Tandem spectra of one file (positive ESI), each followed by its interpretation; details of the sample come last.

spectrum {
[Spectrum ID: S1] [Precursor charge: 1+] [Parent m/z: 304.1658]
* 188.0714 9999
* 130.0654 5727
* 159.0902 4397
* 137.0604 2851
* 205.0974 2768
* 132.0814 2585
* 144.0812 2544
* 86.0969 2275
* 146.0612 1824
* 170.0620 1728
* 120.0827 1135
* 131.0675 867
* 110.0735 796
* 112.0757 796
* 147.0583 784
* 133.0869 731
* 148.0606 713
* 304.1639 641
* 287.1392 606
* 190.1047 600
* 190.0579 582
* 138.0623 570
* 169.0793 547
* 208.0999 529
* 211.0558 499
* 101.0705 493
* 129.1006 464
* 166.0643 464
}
Ion C16H22N3O3+, likely [M+H]+ of C16H21N3O3; structure open. Class: Carboxylic acids and derivatives. Eluted at 149 s.
Peaks: m/z 304.1639 C16H22N3O3+ precursor; m/z 287.1392 C16H19N2O3+; m/z 205.0974 C11H13N2O2+; m/z 188.0714 C11H10NO2+; m/z 166.0643 C12H8N+; m/z 144.0812 C10H10N+; m/z 137.0604 C8H9O2+; m/z 132.0814 C9H10N+; m/z 130.0654 C9H8N+; m/z 112.0757 C6H10NO+; m/z 101.0705 C4H9N2O+; m/z 86.0969 C5H12N+
Possible structures for C16H21N3O3 [M+H]+ (probability): Val-trp, CC(C)C(N)C(=O)NC(Cc1c[nH]c2ccccc12)C(=O)O (0.14); tryptophylvaline, CC(C)C(NC(=O)C(N)Cc1c[nH]c2ccccc12)C(=O)O (0.10); not listed (0.76)

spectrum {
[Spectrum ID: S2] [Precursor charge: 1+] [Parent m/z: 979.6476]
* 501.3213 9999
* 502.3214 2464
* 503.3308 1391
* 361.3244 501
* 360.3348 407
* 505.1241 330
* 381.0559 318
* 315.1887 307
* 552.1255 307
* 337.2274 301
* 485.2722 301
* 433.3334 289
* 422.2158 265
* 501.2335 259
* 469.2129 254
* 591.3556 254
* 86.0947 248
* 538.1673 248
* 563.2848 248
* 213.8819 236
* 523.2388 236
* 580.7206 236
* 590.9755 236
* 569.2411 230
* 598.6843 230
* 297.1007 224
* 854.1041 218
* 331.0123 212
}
Ion C56H92NaO12+, likely [2M+Na]+ of C28H46O6; structure open. Another ion of the same compound would help confirm this. Eluted at 384 s.
Peaks: m/z 501.3213 C30H45O6+

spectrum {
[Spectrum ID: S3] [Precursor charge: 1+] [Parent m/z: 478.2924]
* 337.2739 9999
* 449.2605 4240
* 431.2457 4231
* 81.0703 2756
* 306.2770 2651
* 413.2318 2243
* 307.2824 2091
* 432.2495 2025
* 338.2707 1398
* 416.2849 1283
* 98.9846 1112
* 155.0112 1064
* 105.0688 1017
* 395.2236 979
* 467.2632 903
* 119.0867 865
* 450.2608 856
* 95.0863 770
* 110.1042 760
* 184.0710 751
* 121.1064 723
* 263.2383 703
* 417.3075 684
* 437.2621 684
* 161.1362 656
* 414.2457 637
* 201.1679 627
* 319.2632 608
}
Composition C23H45NO7P+; not identified further. Eluted at 359 s.
Peaks: m/z 413.2318 C21H36NO5P+•; m/z 337.2739 C21H37O3+; m/z 319.2632 C21H35O2+; m/z 155.0112 C3H8O5P+; m/z 98.9846 H4O4P+; m/z 95.0863 C7H11+; m/z 81.0703 C6H9+

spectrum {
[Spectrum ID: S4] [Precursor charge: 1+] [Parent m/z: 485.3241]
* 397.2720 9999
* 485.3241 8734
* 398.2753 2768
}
Ion C28H46NaO5+, likely [M+Na]+ of C28H46O5; structure open. Eluted at 409 s.
Possible structures for C28H46O5 [M+Na]+ (probability): CCCC(=O)OC1CCC2(C)C(C1)CC(O)C1C2CCC2(C)C(C(C)CCC(=O)O)CCC12 (in silico) (0.06); CC(CCC(=O)OCC=CCO)C1CCC2C3CCC4CC(O)CCC4(C)C3CC(O)C12C (0.04); CCCC(=O)OC1CCC2(C)C(CCC3C2CC(O)C2(C)C(C(C)CCC(=O)O)CCC32)C1 (in silico) (0.04); not listed (0.86)

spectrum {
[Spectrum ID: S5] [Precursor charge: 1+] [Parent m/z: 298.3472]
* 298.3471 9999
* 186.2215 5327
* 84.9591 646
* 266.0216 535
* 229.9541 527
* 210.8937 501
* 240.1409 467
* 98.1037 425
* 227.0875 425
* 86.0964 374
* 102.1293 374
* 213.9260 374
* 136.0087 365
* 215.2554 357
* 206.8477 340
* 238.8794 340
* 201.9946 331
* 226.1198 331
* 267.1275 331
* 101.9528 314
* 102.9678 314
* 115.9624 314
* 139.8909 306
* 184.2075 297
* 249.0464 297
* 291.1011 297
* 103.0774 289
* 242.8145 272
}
Composition C20H44N+; not identified further. Class: Organonitrogen compounds. Eluted at 349 s.
Peaks: m/z 298.3471 C20H44N+ precursor; m/z 186.2215 C12H28N+; m/z 86.0964 C5H12N+

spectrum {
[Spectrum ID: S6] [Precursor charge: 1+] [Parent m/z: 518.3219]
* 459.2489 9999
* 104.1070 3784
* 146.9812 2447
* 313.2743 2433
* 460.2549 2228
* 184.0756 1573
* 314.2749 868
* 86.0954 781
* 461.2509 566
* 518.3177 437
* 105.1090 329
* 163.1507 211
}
[M+Na]+ of C24H50NO7P. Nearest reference: LPC 16:0; the fit is partial. The spectrum gives chain length, not branching or attachment site. Belongs to lysophosphatidylcholine. Eluted at 373 s.
Peaks: m/z 518.3177 C24H50NNaO7P+ precursor; m/z 459.2489 C21H41NaO7P+; m/z 313.2743 C19H37O3+; m/z 146.9812 C2H5NaO4P+; m/z 104.1070 C5H14NO+; m/z 86.0954 C5H12N+

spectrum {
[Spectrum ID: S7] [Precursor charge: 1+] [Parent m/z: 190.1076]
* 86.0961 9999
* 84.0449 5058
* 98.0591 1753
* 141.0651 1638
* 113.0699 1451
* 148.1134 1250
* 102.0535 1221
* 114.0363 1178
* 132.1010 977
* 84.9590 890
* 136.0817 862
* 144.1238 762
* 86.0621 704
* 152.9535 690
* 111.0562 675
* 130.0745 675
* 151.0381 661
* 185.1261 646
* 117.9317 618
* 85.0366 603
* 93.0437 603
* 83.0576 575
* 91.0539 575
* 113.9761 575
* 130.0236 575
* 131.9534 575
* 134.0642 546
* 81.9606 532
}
Composition C8H16NO4+; not identified further. Class: Carboxylic acids and derivatives. Eluted at 76 s.
Peaks: m/z 132.1010 C6H14NO2+; m/z 98.0591 C5H8NO+; m/z 91.0539 C7H7+; m/z 86.0961 C5H12N+; m/z 84.0449 C4H6NO+

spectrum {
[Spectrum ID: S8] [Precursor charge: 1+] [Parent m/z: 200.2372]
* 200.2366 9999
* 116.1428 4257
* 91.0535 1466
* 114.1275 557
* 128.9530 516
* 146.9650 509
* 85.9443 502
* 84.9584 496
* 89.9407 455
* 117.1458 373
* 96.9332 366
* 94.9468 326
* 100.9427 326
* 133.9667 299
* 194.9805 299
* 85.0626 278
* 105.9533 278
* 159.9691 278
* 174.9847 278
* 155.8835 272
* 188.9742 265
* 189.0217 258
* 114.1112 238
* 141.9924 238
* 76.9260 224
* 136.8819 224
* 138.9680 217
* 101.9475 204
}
Composition C13H30N+; not identified further. Class: Organonitrogen compounds. Eluted at 231 s.
Peaks: m/z 200.2366 C13H30N+ precursor; m/z 116.1428 C7H18N+; m/z 114.1275 C7H16N+

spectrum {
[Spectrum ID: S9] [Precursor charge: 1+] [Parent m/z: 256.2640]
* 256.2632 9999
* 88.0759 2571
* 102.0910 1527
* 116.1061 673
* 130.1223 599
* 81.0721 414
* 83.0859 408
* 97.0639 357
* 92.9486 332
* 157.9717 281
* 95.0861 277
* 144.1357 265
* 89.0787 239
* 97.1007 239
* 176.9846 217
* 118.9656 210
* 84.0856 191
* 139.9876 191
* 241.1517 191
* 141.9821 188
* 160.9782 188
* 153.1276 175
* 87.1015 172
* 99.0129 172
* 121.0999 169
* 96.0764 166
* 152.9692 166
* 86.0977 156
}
Composition C16H34NO+; not identified further. Eluted at 415 s.
Peaks: m/z 256.2632 C16H34NO+ precursor; m/z 130.1223 C7H16NO+; m/z 116.1061 C6H14NO+; m/z 102.0910 C5H12NO+; m/z 97.1007 C7H13+; m/z 97.0639 C6H9O+; m/z 95.0861 C7H11+; m/z 88.0759 C4H10NO+; m/z 83.0859 C6H11+

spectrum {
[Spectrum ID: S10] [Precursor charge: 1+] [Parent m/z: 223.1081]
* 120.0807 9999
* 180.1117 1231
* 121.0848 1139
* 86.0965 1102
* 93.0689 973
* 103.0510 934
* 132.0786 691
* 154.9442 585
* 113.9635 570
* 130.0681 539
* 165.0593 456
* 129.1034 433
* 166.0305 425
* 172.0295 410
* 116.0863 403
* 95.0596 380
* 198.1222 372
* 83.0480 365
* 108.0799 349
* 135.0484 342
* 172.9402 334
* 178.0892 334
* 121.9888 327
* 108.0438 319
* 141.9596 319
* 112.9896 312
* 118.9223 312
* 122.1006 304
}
Ion C11H15N2O3+, likely [M+H]+ of C11H14N2O3; structure open. Class: Carboxylic acids and derivatives. Eluted at 84 s.
Peaks: m/z 120.0807 C8H10N+; m/z 103.0510 C3H7N2O2+; m/z 93.0689 C7H9+; m/z 86.0965 C5H12N+

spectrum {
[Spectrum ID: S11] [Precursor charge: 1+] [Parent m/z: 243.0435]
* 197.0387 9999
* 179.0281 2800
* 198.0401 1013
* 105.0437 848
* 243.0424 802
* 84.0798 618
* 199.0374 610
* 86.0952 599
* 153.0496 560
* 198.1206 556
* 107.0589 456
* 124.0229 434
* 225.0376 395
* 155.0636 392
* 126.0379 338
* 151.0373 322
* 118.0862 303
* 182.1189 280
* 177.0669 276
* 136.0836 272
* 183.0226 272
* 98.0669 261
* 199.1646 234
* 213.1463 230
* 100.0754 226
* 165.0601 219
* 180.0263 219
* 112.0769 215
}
Ion C9H11N2O4S+, likely [M+H]+ of C9H10N2O4S; structure open. Class: Carboxylic acids and derivatives. Eluted at 58 s.
Peaks: m/z 243.0424 C9H11N2O4S+ precursor; m/z 197.0387 C8H9N2O2S+; m/z 179.0281 C8H7N2OS+; m/z 105.0437 C6H5N2+

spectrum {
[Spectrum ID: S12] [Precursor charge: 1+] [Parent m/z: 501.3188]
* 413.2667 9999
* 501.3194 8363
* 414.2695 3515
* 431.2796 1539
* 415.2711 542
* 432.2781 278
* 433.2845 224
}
Ion C28H46NaO6+, likely [M+Na]+ of C28H46O6; structure open. Class: Steroids and steroid derivatives. Eluted at 383 s.
Peaks: m/z 501.3194 C28H46NaO6+ precursor; m/z 431.2796 C26H39O5+
Possible structures for C28H46O6 [M+Na]+ (probability): CCCC(=O)OC1CCC2(C)C(C1)CC(O)C1C2CC(O)C2(C)C(C(C)CCC(=O)O)CCC12 (in silico) (0.07); CC(CCC(=O)OCC=CCO)C1CCC2C3C(O)CC4CC(O)CCC4(C)C3CC(O)C12C (0.06); not listed (0.87)

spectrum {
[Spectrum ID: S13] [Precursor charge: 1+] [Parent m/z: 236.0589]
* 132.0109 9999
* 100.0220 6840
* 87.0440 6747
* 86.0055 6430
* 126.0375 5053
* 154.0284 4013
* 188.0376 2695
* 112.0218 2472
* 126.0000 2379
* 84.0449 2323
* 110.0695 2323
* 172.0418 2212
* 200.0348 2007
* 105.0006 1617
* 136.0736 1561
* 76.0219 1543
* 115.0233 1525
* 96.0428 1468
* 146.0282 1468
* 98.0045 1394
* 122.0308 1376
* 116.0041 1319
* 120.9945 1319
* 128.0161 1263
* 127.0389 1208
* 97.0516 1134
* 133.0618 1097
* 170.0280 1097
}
Tentative composition C8H14NO5S+. Eluted at 69 s.
Peaks: m/z 188.0376 C7H10NO3S+; m/z 172.0418 C7H10NO2S+; m/z 170.0280 C7H8NO2S+; m/z 132.0109 C4H6NO2S+; m/z 128.0161 C5H6NOS+; m/z 126.0375 C6H8NS+; m/z 126.0000 C5H4NOS+; m/z 120.9945 C3H5O3S+; m/z 112.0218 C5H6NS+; m/z 105.0006 C3H5O2S+; m/z 100.0220 C4H6NS+; m/z 87.0440 C4H7O2+; m/z 86.0055 C3H4NS+; m/z 84.0449 C4H6NO+; m/z 76.0219 C2H6NS+

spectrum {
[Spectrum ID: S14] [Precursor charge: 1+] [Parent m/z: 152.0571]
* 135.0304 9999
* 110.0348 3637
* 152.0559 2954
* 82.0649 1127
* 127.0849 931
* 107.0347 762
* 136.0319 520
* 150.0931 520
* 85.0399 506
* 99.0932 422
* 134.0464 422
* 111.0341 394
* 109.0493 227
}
Composition C5H6N5O+; not identified further. Class: Imidazopyrimidines. Eluted at 55 s.
Peaks: m/z 152.0559 C5H6N5O+ precursor; m/z 135.0304 C5H3N4O+; m/z 134.0464 C5H4N5+; m/z 110.0348 C4H4N3O+; m/z 107.0347 C4H3N4+; m/z 85.0399 C3H5N2O+

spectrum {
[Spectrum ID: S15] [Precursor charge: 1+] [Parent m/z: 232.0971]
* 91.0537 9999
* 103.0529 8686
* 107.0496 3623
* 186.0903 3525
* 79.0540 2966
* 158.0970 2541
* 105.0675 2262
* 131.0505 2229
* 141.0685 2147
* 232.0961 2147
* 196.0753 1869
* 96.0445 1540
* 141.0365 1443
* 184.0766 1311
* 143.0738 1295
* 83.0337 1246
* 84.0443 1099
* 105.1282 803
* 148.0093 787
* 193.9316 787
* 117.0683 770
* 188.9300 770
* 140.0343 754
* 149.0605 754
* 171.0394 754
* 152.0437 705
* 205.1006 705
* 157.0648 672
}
Composition C13H14NO3+; not identified further. Eluted at 174 s.
Peaks: m/z 232.0961 C13H14NO3+ precursor; m/z 196.0753 C13H10NO+; m/z 186.0903 C12H12NO+; m/z 184.0766 C12H10NO+; m/z 158.0970 C11H12N+; m/z 157.0648 C11H9O+; m/z 149.0605 C9H9O2+; m/z 143.0738 C10H9N+•; m/z 140.0343 C6H6NO3+; m/z 107.0496 C7H7O+; m/z 96.0445 C5H6NO+; m/z 91.0537 C7H7+; m/z 84.0443 C4H6NO+; m/z 79.0540 C6H7+

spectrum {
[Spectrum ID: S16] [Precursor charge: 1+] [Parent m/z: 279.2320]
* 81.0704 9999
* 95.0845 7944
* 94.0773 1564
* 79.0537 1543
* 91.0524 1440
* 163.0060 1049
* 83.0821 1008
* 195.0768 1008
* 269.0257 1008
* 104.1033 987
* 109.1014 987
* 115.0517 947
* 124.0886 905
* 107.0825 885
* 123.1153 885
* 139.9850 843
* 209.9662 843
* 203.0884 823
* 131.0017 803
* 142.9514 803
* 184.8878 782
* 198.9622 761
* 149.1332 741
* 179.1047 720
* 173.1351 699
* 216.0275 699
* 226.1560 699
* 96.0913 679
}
Composition C18H31O2+; not identified further. Eluted at 380 s.
Peaks: m/z 149.1332 C11H17+; m/z 109.1014 C8H13+; m/z 95.0845 C7H11+; m/z 81.0704 C6H9+; m/z 79.0537 C6H7+

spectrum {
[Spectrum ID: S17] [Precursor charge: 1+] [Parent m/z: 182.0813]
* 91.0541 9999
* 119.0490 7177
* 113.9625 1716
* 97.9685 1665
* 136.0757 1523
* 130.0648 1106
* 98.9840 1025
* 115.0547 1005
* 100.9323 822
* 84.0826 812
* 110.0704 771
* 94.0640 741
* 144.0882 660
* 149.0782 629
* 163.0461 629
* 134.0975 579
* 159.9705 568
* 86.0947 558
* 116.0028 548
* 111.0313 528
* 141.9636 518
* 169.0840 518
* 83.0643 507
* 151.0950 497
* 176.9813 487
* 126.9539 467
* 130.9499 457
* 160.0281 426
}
Composition C9H12NO3+; not identified further. Eluted at 62 s.
Peaks: m/z 136.0757 C8H10NO+; m/z 119.0490 C8H7O+; m/z 91.0541 C7H7+

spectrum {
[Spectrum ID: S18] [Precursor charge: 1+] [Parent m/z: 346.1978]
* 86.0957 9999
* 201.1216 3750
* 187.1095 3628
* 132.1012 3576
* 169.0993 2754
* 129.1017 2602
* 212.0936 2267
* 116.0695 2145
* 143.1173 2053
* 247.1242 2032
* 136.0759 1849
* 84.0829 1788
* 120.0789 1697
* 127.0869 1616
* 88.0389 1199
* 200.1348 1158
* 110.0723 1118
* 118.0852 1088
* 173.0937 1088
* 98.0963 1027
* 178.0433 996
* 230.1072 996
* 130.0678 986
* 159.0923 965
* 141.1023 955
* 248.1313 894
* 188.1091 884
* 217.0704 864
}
Composition C15H28N3O6+; not identified further. Eluted at 145 s.
Peaks: m/z 217.0704 C9H13O6+; m/z 212.0936 C13H12N2O+•; m/z 187.1095 C11H13N3+•; m/z 159.0923 C10H11N2+; m/z 143.1173 C7H15N2O+; m/z 141.1023 C7H13N2O+; m/z 136.0759 C8H10NO+; m/z 132.1012 C6H14NO2+; m/z 129.1017 C6H13N2O+; m/z 127.0869 C6H11N2O+; m/z 98.0963 C6H12N+; m/z 88.0389 C3H6NO2+; m/z 86.0957 C5H12N+
Possible structures for C15H27N3O6 [M+H]+ (probability): Val-Asp-Ile, CCC(C)C(NC(=O)C(CC(=O)O)NC(=O)C(N)C(C)C)C(=O)O (0.10); Ile-Asp-Val, CCC(C)C(N)C(=O)NC(CC(=O)O)C(=O)NC(C(=O)O)C(C)C (0.08); Leu-Asp-Val, CC(C)CC(N)C(=O)NC(CC(=O)O)C(=O)NC(C(=O)O)C(C)C (0.08); Asp-Val-Leu, CC(C)CC(NC(=O)C(NC(=O)C(N)CC(=O)O)C(C)C)C(=O)O (0.05); not listed (0.69)

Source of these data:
Organism or sample type: Catabacter hongkongensis
Instrument: maXis
Study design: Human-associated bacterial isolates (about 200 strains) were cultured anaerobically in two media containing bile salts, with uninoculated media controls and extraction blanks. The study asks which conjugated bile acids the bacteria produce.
Time: 72 h anaerobic incubation
Strain: Catabacter hongkongensis AB8_9
Extract: methanol
Medium: fecal culture medium with bile salts
Material: bacterial culture
Method: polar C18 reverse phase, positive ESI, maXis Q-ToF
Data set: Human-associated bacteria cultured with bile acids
